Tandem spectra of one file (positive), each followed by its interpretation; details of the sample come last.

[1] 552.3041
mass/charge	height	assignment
342.167	999	C15H24N3O6+
245.114	587	C10H17N2O5+
70.066	374	C4H8N+
211.145	160	C11H19N2O2+
183.150	132	C10H19N2O+
86.097	109	C5H12N+
110.072	88	C5H8N3+
195.113	63	C10H15N2O2+
72.082	52	C4H10N+
126.056	46	C6H8NO2+
534.209	40
105.070	37
116.071	36
156.077	36
84.045	34
81.034	33
84.081	32
85.029	31
278.151	31
Interpretation: Ion C26H42N5O8+, likely [M+H]+ of C26H41N5O8; structure open. Class: Polypeptides. Confidence 1.00. RT 6.7 min.

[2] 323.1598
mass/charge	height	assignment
323.163	999	C16H23N2O5+ precursor
70.066	100	C4H8N+
305.118	82
124.040	57	C6H6NO2+
277.124	55
116.071	48	C5H10NO2+
305.154	40
278.114	40
231.086	36
227.090	33
86.097	30	C5H12N+
120.081	30	C8H10N+
96.045	30	C5H6NO+
111.045	30	C6H7O2+
217.070	29
245.101	29
81.034	29	C5H5O+
306.148	29
110.072	28
187.096	28
233.131	27
72.082	26	C4H10N+
Interpretation: The ion is C16H23N2O5+. Another ion of the same compound would help confirm this. Confidence 0.91. RT 6.7 min.

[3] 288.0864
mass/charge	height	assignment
81.034	999	C5H5O+
130.087	367
288.088	175	C15H14NO5+ precursor
144.102	116
242.082	58	C14H12NO3+
Interpretation: Tentative composition C15H14NO5+. Confidence 0.84. RT 6.7 min.

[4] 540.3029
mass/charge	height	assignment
245.114	999	C10H17N2O5+
197.129	535	C10H17N2O2+
70.066	335	C4H8N+
72.082	254	C4H10N+
169.134	167	C9H17N2O+
296.198	73	C15H26N3O3+
213.124	38
86.097	36
110.072	36
Interpretation: Ion C25H42N5O8+, likely [M+H]+ of C25H41N5O8; structure open. Confidence 0.99. RT 6.7 min.
Chance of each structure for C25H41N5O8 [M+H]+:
- CC(C)C(N)C(=O)N1CCCC1C(=O)NC(C(=O)N1CCCC1C(=O)NC(CCC(=O)O)C(=O)O)C(C)C (in silico), p=17%
- other, p=83%

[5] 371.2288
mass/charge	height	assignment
129.103	999	C6H13N2O+
240.135	532	C11H18N3O3+
130.087	516	C6H12NO2+
86.097	484	C5H12N+
70.066	466	C4H8N+
116.071	315	C5H10NO2+
72.082	280	C4H10N+
229.156	273	C11H21N2O3+
371.226	261
258.145	214	C11H20N3O4+
84.082	195	C5H10N+
292.143	162	C15H20N2O4+•
222.125	158	C11H16N3O2+
239.104	146	C11H15N2O4+
81.034	137	C5H5O+
195.113	134	C10H15N2O2+
110.072	129	C5H8N3+
140.071	127	C7H10NO2+
353.168	126
133.032	118
84.045	117	C4H6NO+
197.129	104	C10H17N2O2+
Interpretation: Ion C17H31N4O5+, likely [M+H]+ of C17H30N4O5; structure open. Confidence 0.95. RT 6.7 min.

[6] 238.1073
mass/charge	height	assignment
142.050	999	C6H8NO3+
114.056	318	C5H8NO2+
164.071	183	C9H10NO2+
84.045	95	C4H6NO+
192.066	77	C10H10NO3+
193.087	45	C11H13O3+
170.045	34
Interpretation: The ion is C12H16NO4+. Confidence 0.96. RT 6.7 min.

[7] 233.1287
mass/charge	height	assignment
216.102	999	C13H14NO2+
233.129	444	C13H17N2O2+ precursor
190.110	90
175.100	62
188.108	46	C12H14NO+
Interpretation: The ion is C13H17N2O2+. Confidence 0.93. RT 6.7 min.

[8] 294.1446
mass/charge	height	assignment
147.092	999	C9H11N2+
276.135	434	C14H18N3O3+
294.146	406	C14H20N3O4+ precursor
149.108	150	C9H13N2+
142.050	53	C6H8NO3+
135.092	42	C8H11N2+
114.056	38
248.140	37
148.096	31
Interpretation: The ion is C14H20N3O4+. Class: Carboxylic acids and derivatives. Confidence 0.98. RT 6.7 min.

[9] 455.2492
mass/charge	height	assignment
70.066	999	C4H8N+
245.114	667	C10H17N2O5+
213.124	466	C10H17N2O3+
183.150	344	C10H19N2O+
86.097	284	C5H12N+
211.145	250	C11H19N2O2+
227.103	230	C10H15N2O4+
110.072	224	C5H8N3+
116.071	216	C5H10NO2+
72.082	156	C4H10N+
391.237	137	C20H31N4O4+
223.108	106
437.215	102
102.056	98	C4H8NO2+
235.121	95	C11H15N4O2+
156.077	91	C6H10N3O2+
84.045	87	C4H6NO+
262.192	74	C15H24N3O+
293.150	68	C15H21N2O4+
84.081	67	C5H10N+
241.119	66	C11H17N2O4+
81.034	66	C5H5O+
Interpretation: Ion C21H35N4O7+, likely [M+H]+ of C21H34N4O7; structure open. Confidence 1.00. RT 6.7 min.

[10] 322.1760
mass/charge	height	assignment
149.060	999	C9H9O2+
120.081	911	C8H10N+
179.071	694	C10H11O3+
111.045	616	C6H7O2+
72.082	555	C4H10N+
219.150	330	C13H19N2O+
223.108	328	C11H15N2O3+
216.066	287
151.076	267	C9H11O2+
226.087	255	C14H12NO2+
137.060	245	C8H9O2+
230.082	234	C13H12NO3+
244.097	232	C14H14NO3+
322.173	215
286.107	199
304.122	189
70.066	177	C4H8N+
186.092	173	C12H12NO+
148.113	172	C10H14N+
276.126	169
163.076	156	C10H11O2+
168.066	145	C8H10NO3+
Interpretation: Ion C16H24N3O4+, likely [M+H]+ of C16H23N3O4; structure open. Confidence 0.97. RT 6.7 min.

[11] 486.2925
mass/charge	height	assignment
86.097	999	C5H12N+
116.071	804	C5H10NO2+
70.066	552	C4H8N+
185.165	326	C10H21N2O+
72.082	326	C4H10N+
173.093	325	C7H13N2O3+
213.160	266	C11H21N2O2+
187.108	264	C8H15N2O3+
240.099	237	C10H14N3O4+
274.140	184	C11H20N3O5+
110.072	143	C5H8N3+
84.045	124	C4H6NO+
129.066	121	C5H9N2O2+
156.077	109	C6H10N3O2+
422.195	103
247.128	95
212.104	78	C9H14N3O3+
102.056	70	C4H8NO2+
159.077	70	C6H11N2O3+
197.129	68	C10H17N2O2+
468.185	66
109.040	64	C5H5N2O+
Interpretation: Ion C22H40N5O7+, likely [M+H]+ of C22H39N5O7; structure open. Class: Polypeptides. Confidence 0.99. RT 6.7 min.

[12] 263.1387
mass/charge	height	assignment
263.140	999	C14H19N2O3+ precursor
175.087	208	C10H11N2O+
176.071	182	C10H10NO2+
111.092	147	C6H11N2+
153.055	110	C8H9O3+
86.097	109	C5H12N+
245.129	95	C14H17N2O2+
218.082	94	C12H12NO3+
70.066	76	C4H8N+
197.129	61	C10H17N2O2+
176.094	58
246.113	49	C14H16NO3+
235.108	48	C12H15N2O3+
218.119	33	C13H16NO2+
204.104	29	C12H14NO2+
150.058	28
217.135	28	C13H17N2O+
150.092	27	C9H12NO+
204.084	27
81.034	27	C5H5O+
245.095	26
192.090	23	C10H12N2O2+•
Interpretation: The ion is C14H19N2O3+. May be an in-source fragment. Confidence 0.93. RT 6.7 min.

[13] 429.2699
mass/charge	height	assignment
197.129	999	C10H17N2O2+
70.066	964	C4H8N+
169.134	849	C9H17N2O+
86.097	807	C5H12N+
183.150	195	C10H19N2O+
116.071	176	C5H10NO2+
72.082	169	C4H10N+
345.141	167
233.150	132	C10H21N2O4+
110.072	129	C5H8N3+
200.104	128	C8H14N3O3+
211.144	121	C11H19N2O2+
411.161	114
203.103	106	C8H15N2O4+
130.087	100	C6H12NO2+
120.081	96	C8H10N+
213.124	95	C10H17N2O3+
84.082	92	C5H10N+
201.106	92
84.045	81	C4H6NO+
341.082	79
187.108	79	C8H15N2O3+
Interpretation: The ion is C20H37N4O6+. Class: Polypeptides. Confidence 0.99. RT 6.7 min.

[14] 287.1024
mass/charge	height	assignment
81.034	999	C5H5O+
287.104	364	C15H15N2O4+ precursor
130.087	103
144.102	89
195.113	88
70.066	69	C4H8N+
Interpretation: Tentative composition C15H15N2O4+. Confidence 0.80. RT 6.8 min.

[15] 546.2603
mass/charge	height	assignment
245.114	999	C10H17N2O5+
70.066	448	C4H8N+
104.054	240	C4H10NS+
171.113	168	C8H15N2O2+
72.082	59	C4H10N+
86.097	57	C5H12N+
110.072	46	C5H8N3+
143.118	44	C7H15N2O+
56.050	43	C3H6N+
376.156	37
148.061	31
Interpretation: Ion C23H40N5O8S+, likely [M+H]+ of C23H39N5O8S; structure open. Confidence 1.00. RT 6.8 min.

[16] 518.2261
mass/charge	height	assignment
70.066	999	C4H8N+
279.135	765	C14H19N2O4+
86.097	178	C5H12N+
72.082	136	C4H10N+
84.045	132	C4H6NO+
110.072	115	C5H8N3+
116.071	95	C5H10NO2+
144.102	63	C7H14NO2+
319.162	62	C12H23N4O6+
156.078	59	C6H10N3O2+
81.034	57	C5H5O+
136.076	55	C8H10NO+
240.099	55	C10H14N3O4+
84.082	53	C5H10N+
129.066	53	C5H9N2O2+
213.125	50	C10H17N2O3+
102.056	50	C4H8NO2+
85.029	49	C4H5O2+
212.104	48	C9H14N3O3+
295.145	45	C18H19N2O2+
233.130	42	C13H17N2O2+
73.029	39
Interpretation: Ion C24H32N5O8+, likely [M+H]+ of C24H31N5O8; structure open. Confidence 0.99. RT 6.8 min.

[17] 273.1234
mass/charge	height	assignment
273.124	999	C15H17N2O3+ precursor
91.055	845	C7H7+
198.092	809	C13H12NO+
212.108	659	C14H14NO+
255.114	538	C15H15N2O2+
256.097	414
150.092	389	C9H12NO+
70.066	255	C4H8N+
167.071	233	C9H11O3+
195.065	230
86.097	225	C5H12N+
185.093	204	C8H13N2O3+
228.103	200	C14H14NO2+
227.102	185
229.134	173	C14H17N2O+
210.093	162	C14H12NO+
213.074	131
226.087	129	C14H12NO2+
166.051	120	C8H8NO3+
244.097	113	C14H14NO3+
81.034	108	C5H5O+
230.118	96	C14H16NO2+
Interpretation: Tentative composition C15H17N2O3+. Confidence 0.88. RT 6.8 min.

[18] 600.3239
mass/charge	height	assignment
245.114	999	C10H17N2O5+
70.066	525	C4H8N+
199.181	351	C11H23N2O+
86.097	304	C5H12N+
148.061	223	C5H10NO4+
227.176	214	C12H23N2O2+
209.092	175	C10H13N2O3+
102.056	107	C4H8NO2+
181.097	91	C9H13N2O2+
110.072	86	C5H8N3+
84.045	55	C4H6NO+
227.103	51	C10H15N2O4+
72.082	49	C4H10N+
474.259	43	C20H36N5O8+
156.078	38
319.162	35
356.146	33
243.135	32
199.108	31
Interpretation: Ion C27H46N5O10+, likely [M+H]+ of C27H45N5O10; structure open. Class: Polypeptides. Confidence 1.00. RT 6.8 min.

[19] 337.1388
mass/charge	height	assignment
178.087	999	C10H12NO2+
70.066	283	C4H8N+
337.142	151	C16H21N2O6+ precursor
230.082	117	C13H12NO3+
116.071	86	C5H10NO2+
188.071	78	C11H10NO2+
246.113	67	C14H16NO3+
302.103	62	C16H16NO5+
229.098	60	C13H13N2O2+
320.114	56	C16H18NO6+
72.082	52	C4H10N+
130.087	45	C6H12NO2+
161.060	44	C10H9O2+
247.109	42	C13H15N2O3+
156.081	41	C11H10N+
284.092	41	C16H14NO4+
202.087	36
319.129	35
205.098	33
228.103	33
144.081	32
319.169	32
Interpretation: Tentative composition C16H21N2O6+. Confidence 0.76. RT 6.8 min.

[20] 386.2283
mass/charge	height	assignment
144.102	999	C7H14NO2+
70.066	439	C4H8N+
86.097	218	C5H12N+
142.087	193	C7H12NO2+
116.071	192	C5H10NO2+
243.171	172	C12H23N2O3+
72.082	158	C4H10N+
254.139	154
215.140	150	C10H19N2O3+
386.231	113	C18H32N3O6+ precursor
258.113	108	C15H16NO3+
368.164	103
195.113	100	C10H15N2O2+
184.153	94
197.130	88	C10H17N2O2+
97.029	87	C5H5O2+
177.103	81	C10H13N2O+
110.072	79	C5H8N3+
260.148	76
213.125	75	C10H17N2O3+
183.150	72	C10H19N2O+
303.136	72
Interpretation: Ion C18H32N3O6+, likely [M+H]+ of C18H31N3O6; structure open. Confidence 0.98. RT 6.8 min.

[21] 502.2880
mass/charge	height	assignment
86.097	999	C5H12N+
70.066	695	C4H8N+
298.177	530	C14H24N3O4+
116.071	489	C5H10NO2+
187.108	342	C8H15N2O3+
203.103	302	C8H15N2O4+
185.093	261	C8H13N2O3+
110.072	260	C5H8N3+
484.223	184
72.082	180	C4H10N+
214.107	173	C8H14N4O3+•
84.045	130	C4H6NO+
84.082	123	C5H10N+
74.061	104	C3H8NO+
316.187	101	C14H26N3O5+
175.108	99	C7H15N2O3+
81.034	96	C5H5O+
85.029	93	C4H5O2+
156.078	90	C6H10N3O2+
111.045	90	C6H7O2+
327.192	89	C16H27N2O5+
102.056	87	C4H8NO2+
Interpretation: Ion C22H40N5O8+, likely [M+H]+ of C22H39N5O8; structure open. Confidence 0.94. RT 6.8 min.

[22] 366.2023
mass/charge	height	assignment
70.066	999	C4H8N+
86.097	674	C5H12N+
156.077	603	C6H10N3O2+
158.118	533	C8H16NO2+
150.092	529	C9H12NO+
120.081	527	C8H10N+
81.034	488	C5H5O+
348.154	381
349.141	335
110.072	333	C5H8N3+
116.071	319	C5H10NO2+
154.087	272	C8H12NO2+
192.102	262	C11H14NO2+
263.197	222
136.076	214	C8H10NO+
72.082	205	C4H10N+
249.161	201	C14H21N2O2+
191.118	175	C11H15N2O+
178.087	164	C10H12NO2+
84.081	162	C5H10N+
233.166	162	C14H21N2O+
204.066	152	C11H10NO3+
Interpretation: Ion C18H28N3O5+, likely [M+H]+ of C18H27N3O5; structure open. Confidence 0.96. RT 6.8 min.

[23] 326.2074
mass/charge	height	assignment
137.060	999	C8H9O2+
70.066	671	C4H8N+
183.150	654	C10H19N2O+
229.155	540	C11H21N2O3+
238.072	506
222.077	271
211.145	162	C11H19N2O2+
130.050	157	C5H8NO3+
116.071	137	C5H10NO2+
290.103	115
165.103	99	C9H13N2O+
309.146	97
96.045	86	C5H6NO+
326.208	86	C16H28N3O4+ precursor
86.097	74	C5H12N+
183.113	69	C9H15N2O2+
147.092	64	C9H11N2+
195.113	59	C10H15N2O2+
248.092	57
244.097	52
161.060	51	C10H9O2+
84.045	47	C4H6NO+
Interpretation: Ion C16H28N3O4+, likely [M+H]+ of C16H27N3O4; structure open. Confidence 1.00. RT 6.8 min.

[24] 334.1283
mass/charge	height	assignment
334.131	999	C17H20NO6+ precursor
138.055	989	C7H8NO2+
228.066	599	C13H10NO3+
70.066	464	C4H8N+
137.060	426	C8H9O2+
200.071	394	C12H10NO2+
177.103	388
123.045	383	C7H7O2+
184.077	341	C12H10NO+
245.129	331
256.061	317	C14H10NO4+
316.121	300
317.152	291
97.029	280	C5H5O2+
178.051	278	C9H8NO3+
116.071	264	C5H10NO2+
292.082	262	C14H14NO6+
86.097	236	C5H12N+
110.072	235
212.071	210	C13H10NO2+
120.081	205	C8H10N+
81.034	203	C5H5O+
Interpretation: C17H20NO6+ fits the precursor and fragments; [M+H]+ of C17H19NO6. Structure not assigned. RT 6.8 min.

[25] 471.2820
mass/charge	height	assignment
245.114	999	C10H17N2O5+
70.066	628	C4H8N+
86.097	236	C5H12N+
187.108	152	C8H15N2O3+
199.181	114	C11H23N2O+
110.072	106	C5H8N3+
239.177	92	C13H23N2O2+
84.082	88	C5H10N+
144.103	84	C7H14NO2+
116.071	78	C5H10NO2+
156.077	66	C6H10N3O2+
72.082	62	C4H10N+
84.045	40	C4H6NO+
183.150	39
227.104	38
453.182	36
81.034	36
177.055	35
257.186	32
Interpretation: Ion C22H39N4O7+, likely [M+H]+ of C22H38N4O7; structure open. Class: Polypeptides. Confidence 1.00. RT 6.8 min.

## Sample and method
Source given for the study: cereal vinegar sediment (food)
Mass spectrometer: Q Exactive HF-X
Preparation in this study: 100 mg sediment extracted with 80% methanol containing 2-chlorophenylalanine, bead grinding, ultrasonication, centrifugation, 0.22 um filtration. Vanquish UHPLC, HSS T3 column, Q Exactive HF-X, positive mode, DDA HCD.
Method: positive mode, HSS T3, Q Exactive HF-X
Material: cereal vinegar sediment
Extract: 80% methanol
Dataset: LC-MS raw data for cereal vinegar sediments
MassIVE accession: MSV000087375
